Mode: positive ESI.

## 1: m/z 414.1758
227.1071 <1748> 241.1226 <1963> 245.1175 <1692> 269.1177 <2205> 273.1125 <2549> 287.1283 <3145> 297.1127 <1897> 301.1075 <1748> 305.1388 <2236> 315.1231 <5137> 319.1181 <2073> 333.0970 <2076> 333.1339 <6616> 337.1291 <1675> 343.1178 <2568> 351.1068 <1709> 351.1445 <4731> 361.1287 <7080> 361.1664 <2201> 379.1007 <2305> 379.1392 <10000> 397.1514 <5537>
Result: Ion C19H28NO9+, likely [M+NH4]+ of C19H24O9; structure open. Confidence 0.97. RT = 4.3 min.
Peak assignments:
  m/z 227.1071 C15H15O2+
  m/z 241.1226 C16H17O2+
  m/z 245.1175 C15H17O3+
  m/z 269.1177 C17H17O3+
  m/z 273.1125 C16H17O4+
  m/z 287.1283 C17H19O4+
  m/z 297.1127 C18H17O4+
  m/z 301.1075 C17H17O5+
  m/z 305.1388 C17H21O5+
  m/z 315.1231 C18H19O5+ (loss of CH9NO4)
  m/z 319.1181 C17H19O6+ (loss of C2H9NO3)
  m/z 333.0970 C17H17O7+ (loss of C2H11NO2)
  m/z 333.1339 C18H21O6+ (loss of CH7NO3)
  m/z 337.1291 C17H21O7+ (loss of C2H7NO2)
  m/z 343.1178 C19H19O6+ (loss of H9NO3)
  m/z 351.1445 C18H23O7+ (loss of CH5NO2)
  m/z 361.1287 C19H21O7+ (loss of 2 H2O + NH3)
  m/z 379.1392 C19H23O8+ (loss of H2O + NH3)
  m/z 397.1514 C19H25O9+ (loss of NH3)

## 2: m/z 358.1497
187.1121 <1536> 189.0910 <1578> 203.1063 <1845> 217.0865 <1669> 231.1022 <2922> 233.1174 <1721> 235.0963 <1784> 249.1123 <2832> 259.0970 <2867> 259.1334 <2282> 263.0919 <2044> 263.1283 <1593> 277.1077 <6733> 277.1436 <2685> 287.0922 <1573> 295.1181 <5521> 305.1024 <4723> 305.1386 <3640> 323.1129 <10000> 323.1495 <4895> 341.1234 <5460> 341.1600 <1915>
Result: Ion C16H24NO8+, likely [M+NH4]+ of C16H20O8; structure open. Confidence 0.96. RT = 4.3 min.
Peak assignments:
  m/z 187.1121 C13H15O+
  m/z 189.0910 C12H13O2+
  m/z 217.0865 C13H13O3+
  m/z 231.1022 C14H15O3+
  m/z 233.1174 C14H17O3+
  m/z 249.1123 C14H17O4+
  m/z 259.0970 C15H15O4+ (loss of CH9NO4)
  m/z 263.0919 C14H15O5+ (loss of C2H9NO3)
  m/z 263.1283 C15H19O4+ (loss of CH5NO4)
  m/z 277.1077 C15H17O5+ (loss of CH7NO3)
  m/z 287.0922 C16H15O5+ (loss of H9NO3)
  m/z 295.1181 C15H19O6+ (loss of CH5NO2)
  m/z 305.1024 C16H17O6+ (loss of 2 H2O + NH3)
  m/z 323.1129 C16H19O7+ (loss of H2O + NH3)
  m/z 341.1234 C16H21O8+ (loss of NH3)

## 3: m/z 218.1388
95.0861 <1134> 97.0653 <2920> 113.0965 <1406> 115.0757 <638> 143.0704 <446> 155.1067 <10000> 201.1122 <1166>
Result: The ion is C10H20NO4+. Confidence 1.00. RT = 4.4 min.
Peak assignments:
  m/z 95.0861 C7H11+
  m/z 97.0653 C6H9O+
  m/z 113.0965 C7H13O+
  m/z 115.0757 C6H11O2+
  m/z 143.0704 C7H11O3+ (loss of C3H9NO)
  m/z 155.1067 C9H15O2+ (loss of CH5NO2)
  m/z 201.1122 C10H17O4+ (loss of NH3)

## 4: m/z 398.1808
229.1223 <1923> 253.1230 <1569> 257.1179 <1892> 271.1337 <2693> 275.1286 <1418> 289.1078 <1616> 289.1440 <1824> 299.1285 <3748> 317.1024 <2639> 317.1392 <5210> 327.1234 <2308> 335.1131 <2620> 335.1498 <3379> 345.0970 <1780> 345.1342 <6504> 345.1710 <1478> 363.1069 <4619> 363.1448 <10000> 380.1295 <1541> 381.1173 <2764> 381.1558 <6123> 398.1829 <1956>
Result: Ion C19H28NO8+, likely [M+NH4]+ of C19H24O8; structure open. Confidence 0.99. RT = 4.4 min.
Peak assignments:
  m/z 229.1223 C15H17O2+
  m/z 253.1230 C17H17O2+
  m/z 257.1179 C16H17O3+
  m/z 271.1337 C17H19O3+
  m/z 275.1286 C16H19O4+
  m/z 289.1078 C16H17O5+
  m/z 289.1440 C17H21O4+
  m/z 299.1285 C18H19O4+ (loss of CH9NO4)
  m/z 317.1024 C17H17O6+ (loss of C2H11NO2)
  m/z 317.1392 C18H21O5+ (loss of CH7NO3)
  m/z 327.1234 C19H19O5+ (loss of H9NO3)
  m/z 335.1131 C17H19O7+ (loss of C2H9NO)
  m/z 335.1498 C18H23O6+ (loss of CH5NO2)
  m/z 345.1342 C19H21O6+ (loss of 2 H2O + NH3)
  m/z 363.1448 C19H23O7+ (loss of H2O + NH3)
  m/z 381.1558 C19H25O8+ (loss of NH3)
  m/z 398.1829 C19H28NO8+ precursor

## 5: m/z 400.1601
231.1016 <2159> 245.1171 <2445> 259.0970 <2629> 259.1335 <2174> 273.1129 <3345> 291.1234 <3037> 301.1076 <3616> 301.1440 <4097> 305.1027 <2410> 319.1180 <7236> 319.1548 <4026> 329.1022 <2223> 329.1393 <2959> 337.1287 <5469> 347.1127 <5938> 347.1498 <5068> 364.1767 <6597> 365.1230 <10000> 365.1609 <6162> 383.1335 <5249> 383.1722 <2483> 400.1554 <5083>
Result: No annotation. RT = 4.4 min

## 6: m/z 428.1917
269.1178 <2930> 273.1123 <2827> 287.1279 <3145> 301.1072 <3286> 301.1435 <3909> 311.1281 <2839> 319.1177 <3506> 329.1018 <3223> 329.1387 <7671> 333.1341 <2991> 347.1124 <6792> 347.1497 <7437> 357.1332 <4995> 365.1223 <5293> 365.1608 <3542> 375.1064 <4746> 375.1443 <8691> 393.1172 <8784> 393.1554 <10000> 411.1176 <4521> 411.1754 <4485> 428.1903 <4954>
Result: Ion C20H30NO9+, likely [M+NH4]+ of C20H26O9; structure open. Confidence 0.97. RT = 4.4 min.
Peak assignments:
  m/z 269.1178 C17H17O3+
  m/z 287.1279 C17H19O4+
  m/z 301.1072 C17H17O5+
  m/z 311.1281 C19H19O4+
  m/z 319.1177 C17H19O6+
  m/z 329.1387 C19H21O5+ (loss of CH9NO4)
  m/z 333.1341 C18H21O6+ (loss of C2H9NO3)
  m/z 347.1497 C19H23O6+ (loss of CH7NO3)
  m/z 365.1608 C19H25O7+ (loss of CH5NO2)
  m/z 375.1443 C20H23O7+ (loss of 2 H2O + NH3)
  m/z 393.1554 C20H25O8+ (loss of H2O + NH3)
  m/z 428.1903 C20H30NO9+ precursor

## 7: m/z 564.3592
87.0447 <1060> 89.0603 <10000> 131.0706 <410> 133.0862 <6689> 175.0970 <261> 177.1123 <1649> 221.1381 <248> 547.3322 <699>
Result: Level 2: dodecaethylene glycol | C24H50O13 | [M+NH4]+ | OCCOCCOCCOCCOCCOCCOCCOCCOCCOCCOCCOCCO A positional isomer or stereoisomer could give the same spectrum. Class: Organooxygen compounds. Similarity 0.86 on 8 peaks. RT = 4.4 min.
Peak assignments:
  m/z 87.0447 C4H7O2+
  m/z 89.0603 C4H9O2+ (*CCOCCO)
  m/z 131.0706 C6H11O3+
  m/z 175.0970 C8H15O4+
  m/z 177.1123 C8H17O4+ (*CCOCCOCCOCCO)

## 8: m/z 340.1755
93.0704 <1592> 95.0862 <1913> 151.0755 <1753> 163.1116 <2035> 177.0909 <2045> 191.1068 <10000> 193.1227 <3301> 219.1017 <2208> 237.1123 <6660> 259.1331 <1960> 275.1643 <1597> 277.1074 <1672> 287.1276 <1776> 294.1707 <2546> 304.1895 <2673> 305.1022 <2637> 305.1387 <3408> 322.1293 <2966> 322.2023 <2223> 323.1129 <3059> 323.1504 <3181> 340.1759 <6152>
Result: The ion is C17H26NO6+. Confidence 1.00. RT = 4.5 min.
Peak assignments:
  m/z 93.0704 C7H9+
  m/z 95.0862 C7H11+
  m/z 151.0755 C9H11O2+
  m/z 163.1116 C11H15O+
  m/z 177.0909 C11H13O2+
  m/z 191.1068 C12H15O2+
  m/z 193.1227 C12H17O2+
  m/z 219.1017 C13H15O3+
  m/z 237.1123 C13H17O4+
  m/z 259.1331 C16H19O3+ (loss of CH7NO3)
  m/z 277.1074 C15H17O5+ (loss of C2H9NO)
  m/z 294.1707 C16H24NO4+ (loss of CH2O2)
  m/z 305.1387 C17H21O5+ (loss of H2O + NH3)
  m/z 323.1504 C17H23O6+ (loss of NH3)
  m/z 340.1759 C17H26NO6+ precursor

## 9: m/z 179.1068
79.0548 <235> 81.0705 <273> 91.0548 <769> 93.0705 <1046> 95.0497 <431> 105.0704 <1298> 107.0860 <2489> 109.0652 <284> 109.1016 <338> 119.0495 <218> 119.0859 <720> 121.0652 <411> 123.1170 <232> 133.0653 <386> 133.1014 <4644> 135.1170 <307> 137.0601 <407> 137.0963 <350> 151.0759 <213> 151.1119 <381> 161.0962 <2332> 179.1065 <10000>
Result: The ion is C11H15O2+. Confidence 1.00. RT = 4.5 min.
Peak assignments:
  m/z 79.0548 C6H7+
  m/z 81.0705 C6H9+ (loss of C5H6O2)
  m/z 91.0548 C7H7+ (loss of C4H8O2)
  m/z 93.0705 C7H9+ (loss of C4H6O2)
  m/z 95.0497 C6H7O+ (loss of C5H8O)
  m/z 105.0704 C8H9+ (loss of C3H6O2)
  m/z 107.0860 C8H11+ (loss of C3H4O2)
  m/z 109.0652 C7H9O+ (loss of C4H6O)
  m/z 109.1016 C8H13+ (loss of C3H2O2)
  m/z 119.0495 C8H7O+ (loss of C3H8O)
  m/z 119.0859 C9H11+ (loss of C2H4O2)
  m/z 121.0652 C8H9O+ (loss of C3H6O)
  m/z 123.1170 C9H15+ (loss of C2O2)
  m/z 133.0653 C9H9O+ (loss of C2H6O)
  m/z 135.1170 C10H15+ (loss of CO2)
  m/z 137.0601 C8H9O2+ (loss of C3H6)
  m/z 137.0963 C9H13O+ (loss of C2H2O)
  m/z 151.0759 C9H11O2+ (loss of C2H4)
  m/z 151.1119 C10H15O+ (loss of CO)
  m/z 161.0962 C11H13O+ (loss of H2O)
  m/z 179.1065 C11H15O2+ precursor

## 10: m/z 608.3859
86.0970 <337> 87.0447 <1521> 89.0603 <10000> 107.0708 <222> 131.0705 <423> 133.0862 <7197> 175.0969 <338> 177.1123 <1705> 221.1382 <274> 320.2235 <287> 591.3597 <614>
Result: Formula C26H54O14, ion [M+NH4]+. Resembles HO-PEG13-OH (OCCOCCOCCOCCOCCOCCOCCOCCOCCOCCOCCOCCOCCO) but not peak for peak; possibly an isomer. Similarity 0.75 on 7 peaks. RT = 4.6 min.
Peak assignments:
  m/z 87.0447 C4H7O2+
  m/z 89.0603 C4H9O2+
  m/z 177.1123 C8H17O4+
  m/z 221.1382 C10H21O5+

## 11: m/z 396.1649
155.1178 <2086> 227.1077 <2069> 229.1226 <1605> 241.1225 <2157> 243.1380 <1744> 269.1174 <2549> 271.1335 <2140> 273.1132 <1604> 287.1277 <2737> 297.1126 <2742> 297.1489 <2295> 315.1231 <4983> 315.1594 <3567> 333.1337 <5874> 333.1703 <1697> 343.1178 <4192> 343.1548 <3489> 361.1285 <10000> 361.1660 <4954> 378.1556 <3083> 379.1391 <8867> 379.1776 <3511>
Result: The ion is C19H26NO8+. Confidence 0.99. RT = 4.6 min.
Peak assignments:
  m/z 227.1077 C15H15O2+
  m/z 229.1226 C15H17O2+
  m/z 241.1225 C16H17O2+
  m/z 243.1380 C16H19O2+
  m/z 269.1174 C17H17O3+
  m/z 271.1335 C17H19O3+
  m/z 273.1132 C16H17O4+
  m/z 297.1126 C18H17O4+ (loss of CH9NO4)
  m/z 315.1231 C18H19O5+ (loss of CH7NO3)
  m/z 333.1337 C18H21O6+ (loss of CH5NO2)
  m/z 343.1178 C19H19O6+ (loss of 2 H2O + NH3)
  m/z 361.1285 C19H21O7+ (loss of H2O + NH3)
  m/z 378.1556 C19H24NO7+ (loss of H2O)
  m/z 379.1391 C19H23O8+ (loss of NH3)

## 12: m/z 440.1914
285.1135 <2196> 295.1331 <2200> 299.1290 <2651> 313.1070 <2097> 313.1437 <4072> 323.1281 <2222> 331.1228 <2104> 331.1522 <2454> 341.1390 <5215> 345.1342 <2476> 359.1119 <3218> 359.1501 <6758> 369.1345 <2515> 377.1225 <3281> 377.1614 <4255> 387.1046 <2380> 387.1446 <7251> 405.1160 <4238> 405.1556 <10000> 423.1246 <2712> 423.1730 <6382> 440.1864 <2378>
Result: Ion C21H30NO9+, likely [M+NH4]+ of C21H26O9; structure open. Confidence 0.95. RT = 4.7 min.
Peak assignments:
  m/z 295.1331 C19H19O3+
  m/z 299.1290 C18H19O4+
  m/z 313.1437 C19H21O4+
  m/z 323.1281 C20H19O4+
  m/z 341.1390 C20H21O5+ (loss of CH9NO4)
  m/z 345.1342 C19H21O6+ (loss of C2H9NO3)
  m/z 359.1501 C20H23O6+ (loss of CH7NO3)
  m/z 369.1345 C21H21O6+ (loss of H9NO3)
  m/z 377.1614 C20H25O7+ (loss of CH5NO2)
  m/z 387.1446 C21H23O7+ (loss of 2 H2O + NH3)
  m/z 405.1556 C21H25O8+ (loss of H2O + NH3)

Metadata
Source given for the study: environmental samples
MS platform: Q Exactive
Preparation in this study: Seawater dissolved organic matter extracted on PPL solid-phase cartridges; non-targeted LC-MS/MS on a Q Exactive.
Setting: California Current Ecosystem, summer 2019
Extract: PPL solid-phase extraction
Material: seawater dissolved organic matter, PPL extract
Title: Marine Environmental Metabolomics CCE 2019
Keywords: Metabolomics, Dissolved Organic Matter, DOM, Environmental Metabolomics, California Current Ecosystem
